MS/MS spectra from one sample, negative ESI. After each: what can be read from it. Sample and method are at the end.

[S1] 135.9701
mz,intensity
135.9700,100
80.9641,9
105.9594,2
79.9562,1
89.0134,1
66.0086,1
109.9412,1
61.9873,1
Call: Likely formula C2H3NO4S ([M-H]-, ion C2H2NO4S-). (p = 0.99). Retention time: 0.1 min. Energy setting: 30.
Peak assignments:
135.9700 C2H2NO4S- precursor
105.9594 CNO3S- loss of CH2O
80.9641 HO3S- loss of C2HNO
Ranked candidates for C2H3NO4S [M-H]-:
isocyanatomethanesulfonic acid, O=C=NCS(=O)(=O)O (19%)
O=C1COS(=O)(=O)N1 (in silico) (5%)
none of these (76%)

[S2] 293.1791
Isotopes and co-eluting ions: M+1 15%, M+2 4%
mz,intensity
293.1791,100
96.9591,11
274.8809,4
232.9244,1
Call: Ion formula C14H29O4S-; adduct and structure open. Likely class: Organic sulfuric acids and derivatives. (p = 0.99). Retention time: 0.4 min. Energy setting: 30.
Peak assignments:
293.1791 C14H29O4S- precursor
96.9591 HO4S-
Ranked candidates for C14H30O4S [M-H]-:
sodium-tetradecyl-sulfate, CCCCC(CC)CCC(CC(C)C)OS(=O)(=O)O (18%)
Myristyl sulfate, CCCCCCCCCCCCCCOS(=O)(=O)O (4%)
none of these (78%)

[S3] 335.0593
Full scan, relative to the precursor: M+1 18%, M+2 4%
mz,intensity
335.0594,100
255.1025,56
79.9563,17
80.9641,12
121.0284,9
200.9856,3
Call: Likely formula C16H16O6S ([M-H]-, ion C16H15O6S-). (p = 0.99). Retention time: 0.5 min. Energy setting: 30.
Peak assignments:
335.0594 C16H15O6S- precursor
255.1025 C16H15O3- loss of SO3
200.9856 C7H5O5S-
121.0284 C7H5O2-
80.9641 HO3S-
Ranked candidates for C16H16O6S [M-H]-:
COc1ccc(C2COc3cc(OS(=O)(=O)O)ccc3C2)cc1 (in silico) (5%)
COc1ccc(C2CCc3cc(OS(=O)(=O)O)ccc3O2)cc1 (in silico) (5%)
COc1ccc(C2CCc3ccc(OS(=O)(=O)O)cc3O2)cc1 (in silico) (3%)
none of these (87%)

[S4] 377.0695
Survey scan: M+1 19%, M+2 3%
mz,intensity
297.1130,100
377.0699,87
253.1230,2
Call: Likely formula C18H18O7S ([M-H]-, ion C18H17O7S-). (p = 0.96). Retention time: 0.5 min. Energy setting: 30.
Peak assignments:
377.0699 C18H17O7S- precursor
297.1130 C18H17O4- loss of SO3

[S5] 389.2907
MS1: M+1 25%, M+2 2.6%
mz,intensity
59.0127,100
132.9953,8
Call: Ion formula C21H41O6-; adduct and structure open. (p = 0.97). Retention time: 0.5 min. Energy setting: 30.
Peak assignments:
59.0127 C2H3O2-

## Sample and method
Organism or sample type: Mus musculus
Mass spectrometer: Thermo Q Exactive HF-X Orbitrap
Study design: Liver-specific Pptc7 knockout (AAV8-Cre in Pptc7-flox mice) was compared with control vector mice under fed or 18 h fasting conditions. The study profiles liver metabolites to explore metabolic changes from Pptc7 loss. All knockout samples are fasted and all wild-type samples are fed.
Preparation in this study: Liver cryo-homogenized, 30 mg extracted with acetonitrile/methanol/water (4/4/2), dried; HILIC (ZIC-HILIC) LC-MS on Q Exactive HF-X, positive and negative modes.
Extract: acetonitrile/methanol/water 4/4/2
Treatment: fed (control)
Genotype: wild type
Method: HILIC negative mode
Material: Liver
Title: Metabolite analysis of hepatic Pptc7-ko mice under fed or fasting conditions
